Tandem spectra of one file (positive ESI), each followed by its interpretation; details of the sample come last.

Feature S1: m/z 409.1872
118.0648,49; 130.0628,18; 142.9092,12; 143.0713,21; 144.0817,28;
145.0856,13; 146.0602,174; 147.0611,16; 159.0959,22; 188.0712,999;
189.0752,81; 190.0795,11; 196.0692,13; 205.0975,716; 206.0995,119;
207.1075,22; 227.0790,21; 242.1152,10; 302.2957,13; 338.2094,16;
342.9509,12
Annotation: The ion is C22H25N4O4+. Likely class: Indoles and derivatives. (p = 0.99). Eluted at 2.0 min.
Fragment ions: 118.0648 = C8H8N+; 146.0602 = C9H8NO+; 188.0712 = C11H10NO2+; 205.0975 = C11H13N2O2+

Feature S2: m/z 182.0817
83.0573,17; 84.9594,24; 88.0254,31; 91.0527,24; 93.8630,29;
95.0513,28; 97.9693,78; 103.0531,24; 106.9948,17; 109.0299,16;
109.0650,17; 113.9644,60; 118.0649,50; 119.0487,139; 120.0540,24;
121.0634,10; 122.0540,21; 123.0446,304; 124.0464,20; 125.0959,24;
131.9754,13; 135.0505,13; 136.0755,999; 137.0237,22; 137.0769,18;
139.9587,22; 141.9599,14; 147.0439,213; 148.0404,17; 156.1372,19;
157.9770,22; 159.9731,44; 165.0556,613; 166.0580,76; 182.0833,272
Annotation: Putatively Tyrosine (C9H11NO3, [M+H]+): NC(Cc1ccc(O)cc1)C(=O)O. (Organic acids and derivatives / Carboxylic acids and derivatives). Eluted at 0.4 min.
Fragment ions: 119.0487 = C8H7O+ (loss of CH5NO2); 123.0446 = C7H7O2+ (loss of C2H5NO); 136.0755 = C8H10NO+ (loss of CH2O2); 147.0439 = C9H7O2+ (loss of H2O + NH3)

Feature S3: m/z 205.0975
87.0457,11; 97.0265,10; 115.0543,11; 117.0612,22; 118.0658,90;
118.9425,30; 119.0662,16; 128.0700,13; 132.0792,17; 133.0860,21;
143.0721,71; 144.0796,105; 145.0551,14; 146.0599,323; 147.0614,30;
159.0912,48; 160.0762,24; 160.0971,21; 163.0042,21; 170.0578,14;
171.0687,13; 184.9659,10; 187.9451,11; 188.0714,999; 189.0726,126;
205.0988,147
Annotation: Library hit: Tryptophan; C11H12N2O2; [M+H]+; NC(Cc1c[nH]c2ccccc12)C(=O)O. The isomer O=C(O)CNCc1c[nH]c2ccccc12 fits about as well. Belongs to Organoheterocyclic compounds > Indoles and derivatives. Eluted at 0.7 min.
Fragment ions: 118.0658 = C8H8N+ (loss of C3H5NO2); 146.0599 = C9H8NO+ (loss of C2H5NO); 159.0912 = C10H11N2+ (loss of CH2O2); 160.0762 = C10H10NO+ (loss of CH3NO); 188.0714 = C11H10NO2+ (loss of NH3); 205.0988 = C11H13N2O2+ precursor

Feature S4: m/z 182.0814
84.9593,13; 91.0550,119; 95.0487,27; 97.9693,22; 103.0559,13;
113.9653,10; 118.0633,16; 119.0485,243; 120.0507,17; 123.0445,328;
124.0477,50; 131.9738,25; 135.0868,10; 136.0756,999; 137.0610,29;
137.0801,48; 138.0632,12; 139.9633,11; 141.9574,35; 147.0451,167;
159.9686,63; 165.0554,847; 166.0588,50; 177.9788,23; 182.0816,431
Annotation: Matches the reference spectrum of Tyrosine. Formula C9H11NO3, ion [M+H]+, structure NC(Cc1ccc(O)cc1)C(=O)O. Class: Organic acids and derivatives > Carboxylic acids and derivatives. Eluted at 0.6 min.
Fragment ions: 91.0550 = C7H7+ (loss of C2H5NO3); 95.0487 = C6H7O+ (loss of C3H5NO2); 119.0485 = C8H7O+ (loss of CH5NO2); 123.0445 = C7H7O2+ (loss of C2H5NO); 136.0756 = C8H10NO+ (loss of CH2O2); 165.0554 = C9H9O3+ (loss of NH3); 182.0816 = C9H12NO3+ precursor

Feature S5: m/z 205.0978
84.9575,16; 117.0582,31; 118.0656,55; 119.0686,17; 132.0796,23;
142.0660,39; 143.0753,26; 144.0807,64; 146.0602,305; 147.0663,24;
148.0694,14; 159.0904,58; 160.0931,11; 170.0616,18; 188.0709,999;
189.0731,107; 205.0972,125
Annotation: C11H12N2O2, seen as [M+H]+. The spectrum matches Tryptophan, NC(Cc1c[nH]c2ccccc12)C(=O)O (MSI level 2). The spectrum does not separate it from O=C(O)CNCc1c[nH]c2ccccc12. (Indoles and derivatives). Eluted at 1.6 min.
Fragment ions: 118.0656 = C8H8N+ (loss of C3H5NO2); 144.0807 = C10H10N+ (loss of CH3NO2); 146.0602 = C9H8NO+ (loss of C2H5NO); 188.0709 = C11H10NO2+ (loss of NH3); 205.0972 = C11H13N2O2+ precursor

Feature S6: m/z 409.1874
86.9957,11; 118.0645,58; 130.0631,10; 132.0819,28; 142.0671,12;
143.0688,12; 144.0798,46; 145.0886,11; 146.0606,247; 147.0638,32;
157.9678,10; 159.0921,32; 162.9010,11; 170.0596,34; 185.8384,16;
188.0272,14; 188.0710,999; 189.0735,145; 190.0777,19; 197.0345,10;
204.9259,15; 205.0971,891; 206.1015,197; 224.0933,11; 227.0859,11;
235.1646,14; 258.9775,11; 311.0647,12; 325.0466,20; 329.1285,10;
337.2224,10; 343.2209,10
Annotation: The ion is C22H25N4O4+. Likely class: Indoles and derivatives. (p = 0.99). Eluted at 2.0 min.
Fragment ions: 118.0645 = C8H8N+; 144.0798 = C10H10N+; 146.0606 = C9H8NO+; 188.0710 = C11H10NO2+; 205.0971 = C11H13N2O2+

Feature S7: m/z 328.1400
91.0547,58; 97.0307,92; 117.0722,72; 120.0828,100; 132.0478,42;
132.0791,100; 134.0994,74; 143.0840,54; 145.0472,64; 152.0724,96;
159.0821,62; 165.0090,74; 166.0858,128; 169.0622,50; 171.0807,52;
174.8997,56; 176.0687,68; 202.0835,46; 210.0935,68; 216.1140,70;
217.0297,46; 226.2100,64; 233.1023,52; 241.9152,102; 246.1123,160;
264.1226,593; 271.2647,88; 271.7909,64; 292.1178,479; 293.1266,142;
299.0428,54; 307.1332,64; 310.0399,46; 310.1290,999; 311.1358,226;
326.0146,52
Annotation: The ion is C15H22NO7+. (p = 0.99). Eluted at 1.4 min.
Fragment ions: 91.0547 = C7H7+; 166.0858 = C9H12NO2+; 171.0807 = C12H11O+; 233.1023 = C10H17O6+ (loss of C5H5NO); 246.1123 = C14H16NO3+ (loss of CH6O4); 264.1226 = C14H18NO4+ (loss of CH2O2 + H2O); 292.1178 = C15H18NO5+ (loss of 2 H2O); 293.1266 = C15H19NO5+•; 310.1290 = C15H20NO6+ (loss of H2O); 311.1358 = C15H21NO6+•

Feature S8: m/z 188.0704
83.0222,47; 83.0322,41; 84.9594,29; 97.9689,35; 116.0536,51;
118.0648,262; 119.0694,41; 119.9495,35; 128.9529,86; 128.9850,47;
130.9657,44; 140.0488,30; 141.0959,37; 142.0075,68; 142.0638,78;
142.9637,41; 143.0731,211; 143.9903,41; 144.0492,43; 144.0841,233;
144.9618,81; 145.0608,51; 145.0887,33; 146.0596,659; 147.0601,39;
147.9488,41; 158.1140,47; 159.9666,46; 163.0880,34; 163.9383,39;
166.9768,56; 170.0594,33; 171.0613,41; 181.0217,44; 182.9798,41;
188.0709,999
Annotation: The ion is C11H10NO2+. (p = 1.00). Eluted at 1.2 min.
Fragment ions: 118.0648 = C8H8N+ (loss of C3H2O2); 140.0488 = C10H6N+ (loss of CH4O2); 143.0731 = C10H9N+•; 146.0596 = C9H8NO+ (loss of C2H2O); 170.0594 = C11H8NO+ (loss of H2O); 188.0709 = C11H10NO2+ precursor

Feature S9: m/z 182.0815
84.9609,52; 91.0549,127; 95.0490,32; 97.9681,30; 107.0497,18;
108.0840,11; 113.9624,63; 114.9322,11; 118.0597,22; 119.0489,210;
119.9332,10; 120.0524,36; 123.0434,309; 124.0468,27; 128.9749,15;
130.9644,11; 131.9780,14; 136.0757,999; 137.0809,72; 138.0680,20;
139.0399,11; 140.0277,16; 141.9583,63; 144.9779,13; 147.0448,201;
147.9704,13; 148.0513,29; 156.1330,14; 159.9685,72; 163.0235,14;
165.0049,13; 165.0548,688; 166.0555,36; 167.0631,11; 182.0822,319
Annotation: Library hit: Tyrosine; C9H11NO3; [M+H]+; NC(Cc1ccc(O)cc1)C(=O)O. Class: Organic acids and derivatives > Carboxylic acids and derivatives. Eluted at 0.5 min.
Fragment ions: 91.0549 = C7H7+ (loss of C2H5NO3); 95.0490 = C6H7O+ (loss of C3H5NO2); 107.0497 = C7H7O+ (loss of C2H5NO2); 119.0489 = C8H7O+ (loss of CH5NO2); 123.0434 = C7H7O2+ (loss of C2H5NO); 136.0757 = C8H10NO+ (loss of CH2O2); 147.0448 = C9H7O2+ (loss of H2O + NH3); 165.0548 = C9H9O3+ (loss of NH3); 182.0822 = C9H12NO3+ precursor

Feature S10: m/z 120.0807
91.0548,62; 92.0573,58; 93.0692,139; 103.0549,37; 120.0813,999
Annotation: The ion is C8H10N+. (p = 1.00). Eluted at 1.4 min.
Fragment ions: 91.0548 = C7H7+ (loss of CH3N); 93.0692 = C7H9+ (loss of HCN); 103.0549 = C8H7+ (loss of NH3); 120.0813 = C8H10N+ precursor

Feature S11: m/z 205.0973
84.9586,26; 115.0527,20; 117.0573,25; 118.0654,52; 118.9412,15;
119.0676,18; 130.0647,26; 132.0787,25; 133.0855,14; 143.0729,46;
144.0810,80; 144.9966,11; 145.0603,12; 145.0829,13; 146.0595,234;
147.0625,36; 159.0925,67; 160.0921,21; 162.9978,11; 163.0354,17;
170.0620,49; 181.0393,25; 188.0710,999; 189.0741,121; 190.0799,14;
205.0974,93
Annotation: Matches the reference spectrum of Tryptophan. Formula C11H12N2O2, ion [M+H]+, structure NC(Cc1c[nH]c2ccccc12)C(=O)O. Ambiguous: O=C(O)CNCc1c[nH]c2ccccc12 fits too. Class: Organoheterocyclic compounds / Indoles and derivatives. Eluted at 1.0 min.
Fragment ions: 118.0654 = C8H8N+ (loss of C3H5NO2); 144.0810 = C10H10N+ (loss of CH3NO2); 146.0595 = C9H8NO+ (loss of C2H5NO); 159.0925 = C10H11N2+ (loss of CH2O2); 188.0710 = C11H10NO2+ (loss of NH3); 205.0974 = C11H13N2O2+ precursor

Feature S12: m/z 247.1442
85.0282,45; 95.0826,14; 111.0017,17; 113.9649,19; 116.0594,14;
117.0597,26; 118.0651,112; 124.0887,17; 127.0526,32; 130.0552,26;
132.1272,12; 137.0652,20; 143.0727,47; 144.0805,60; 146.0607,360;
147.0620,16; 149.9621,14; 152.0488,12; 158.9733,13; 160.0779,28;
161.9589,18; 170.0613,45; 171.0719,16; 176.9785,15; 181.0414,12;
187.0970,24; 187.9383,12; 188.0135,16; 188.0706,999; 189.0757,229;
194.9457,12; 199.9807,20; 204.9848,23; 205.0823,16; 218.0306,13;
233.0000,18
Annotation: The ion is C14H19N2O2+. Likely class: Carboxylic acids and derivatives. (p = 1.00). Eluted at 2.3 min.
Fragment ions: 85.0282 = C4H5O2+; 118.0651 = C8H8N+; 144.0805 = C10H10N+; 146.0607 = C9H8NO+; 188.0706 = C11H10NO2+ (loss of C3H9N)

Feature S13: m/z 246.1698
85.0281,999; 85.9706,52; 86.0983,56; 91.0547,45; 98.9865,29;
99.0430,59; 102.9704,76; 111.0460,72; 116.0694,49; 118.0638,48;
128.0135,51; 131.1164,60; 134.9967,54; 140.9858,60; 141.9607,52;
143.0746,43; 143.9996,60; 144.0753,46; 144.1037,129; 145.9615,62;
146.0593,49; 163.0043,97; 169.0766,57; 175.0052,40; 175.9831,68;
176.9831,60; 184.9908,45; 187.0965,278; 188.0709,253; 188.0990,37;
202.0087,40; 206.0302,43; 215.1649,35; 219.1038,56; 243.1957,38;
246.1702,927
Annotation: The ion is C12H24NO4+. (p = 0.99). Eluted at 2.4 min.
Fragment ions: 85.0281 = C4H5O2+; 91.0547 = C7H7+; 99.0430 = C5H7O2+; 187.0965 = C9H15O4+ (loss of C3H9N); 246.1702 = C12H24NO4+ precursor

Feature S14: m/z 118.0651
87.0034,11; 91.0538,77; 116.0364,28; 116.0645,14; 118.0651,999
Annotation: The ion is C8H8N+. May be an in-source fragment. (p = 0.96). Eluted at 2.0 min.
Fragment ions: 91.0538 = C7H7+ (loss of HCN); 118.0651 = C8H8N+ precursor

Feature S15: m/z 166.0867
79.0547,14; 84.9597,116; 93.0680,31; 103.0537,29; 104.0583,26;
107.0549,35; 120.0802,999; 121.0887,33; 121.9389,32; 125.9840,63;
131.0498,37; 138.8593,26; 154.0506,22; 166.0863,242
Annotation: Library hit: Phenylalanine; C9H11NO2; [M+H]+; NC(Cc1ccccc1)C(=O)O. Class: Organic acids and derivatives > Carboxylic acids and derivatives. Eluted at 1.7 min.
Fragment ions: 79.0547 = C6H7+ (loss of C3H5NO2); 103.0537 = C8H7+ (loss of CH5NO2); 120.0802 = C8H10N+ (loss of CH2O2); 131.0498 = C9H7O+ (loss of H2O + NH3); 166.0863 = C9H12NO2+ precursor

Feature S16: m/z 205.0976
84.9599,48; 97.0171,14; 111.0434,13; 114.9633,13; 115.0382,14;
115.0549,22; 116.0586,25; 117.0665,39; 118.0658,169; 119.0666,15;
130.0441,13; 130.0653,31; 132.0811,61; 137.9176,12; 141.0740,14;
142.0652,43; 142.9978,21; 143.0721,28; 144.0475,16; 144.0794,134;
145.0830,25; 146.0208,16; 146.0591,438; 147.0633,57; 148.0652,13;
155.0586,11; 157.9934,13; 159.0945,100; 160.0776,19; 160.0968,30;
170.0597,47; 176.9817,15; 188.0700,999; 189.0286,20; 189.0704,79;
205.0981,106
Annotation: [M+H]+ of Tryptophan (C11H12N2O2); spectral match. c1cccc2c(CC(N)C(=O)O)c[nH]c12 Ambiguous: O=C(O)CNCc1c[nH]c2ccccc12 fits too. Class: Organoheterocyclic compounds / Indoles and derivatives. Eluted at 0.7 min.
Fragment ions: 115.0549 = C9H7+ (loss of C2H6N2O2); 117.0665 = C4H9N2O2+ (loss of C7H4); 118.0658 = C8H8N+ (loss of C3H5NO2); 130.0653 = C9H8N+ (loss of C2H5NO2); 132.0811 = C9H10N+ (loss of C2H3NO2); 142.0652 = C10H8N+ (loss of CH5NO2); 146.0591 = C9H8NO+ (loss of C2H5NO); 170.0597 = C11H8NO+ (loss of H2O + NH3); 188.0700 = C11H10NO2+ (loss of NH3); 205.0981 = C11H13N2O2+ precursor

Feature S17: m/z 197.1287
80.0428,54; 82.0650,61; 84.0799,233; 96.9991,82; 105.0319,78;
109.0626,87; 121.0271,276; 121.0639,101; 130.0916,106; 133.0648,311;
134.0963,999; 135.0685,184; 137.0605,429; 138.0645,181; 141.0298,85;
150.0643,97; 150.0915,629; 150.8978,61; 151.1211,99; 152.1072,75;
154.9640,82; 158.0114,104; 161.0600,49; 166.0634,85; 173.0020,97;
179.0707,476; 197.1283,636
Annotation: The ion is C10H17N2O2+. (p = 0.94). Eluted at 1.9 min.
Fragment ions: 82.0650 = C5H8N+; 84.0799 = C5H10N+; 121.0639 = C8H9O+ (loss of C2H8N2O); 133.0648 = C9H9O+ (loss of CH8N2O); 134.0963 = C9H12N+ (loss of CH5NO2); 135.0685 = C8H9NO+•; 137.0605 = C8H9O2+ (loss of C2H8N2); 150.0915 = C9H12NO+ (loss of CH5NO); 152.1072 = C9H14NO+ (loss of CH3NO); 197.1283 = C10H17N2O2+ precursor

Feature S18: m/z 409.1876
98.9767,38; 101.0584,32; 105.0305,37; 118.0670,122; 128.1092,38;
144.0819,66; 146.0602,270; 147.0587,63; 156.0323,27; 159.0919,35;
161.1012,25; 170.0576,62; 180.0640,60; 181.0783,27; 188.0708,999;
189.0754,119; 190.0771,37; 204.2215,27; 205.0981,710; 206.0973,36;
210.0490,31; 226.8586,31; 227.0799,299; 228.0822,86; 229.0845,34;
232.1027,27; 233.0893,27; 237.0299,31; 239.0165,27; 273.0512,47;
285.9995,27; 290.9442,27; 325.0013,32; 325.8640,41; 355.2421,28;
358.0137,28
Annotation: The ion is C22H25N4O4+. (p = 0.96). Eluted at 2.0 min.
Fragment ions: 146.0602 = C9H8NO+; 188.0708 = C11H10NO2+

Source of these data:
Source: Homo sapiens
MS platform: maXis 4G
Preparation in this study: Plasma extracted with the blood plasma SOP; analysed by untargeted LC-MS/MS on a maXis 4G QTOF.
This injection: clinical group: healthy; material: blood plasma
Data set: Nobel twin study blood plasma
Tags: blood, serum, twins, NAFLD, Cirrhosis
Repository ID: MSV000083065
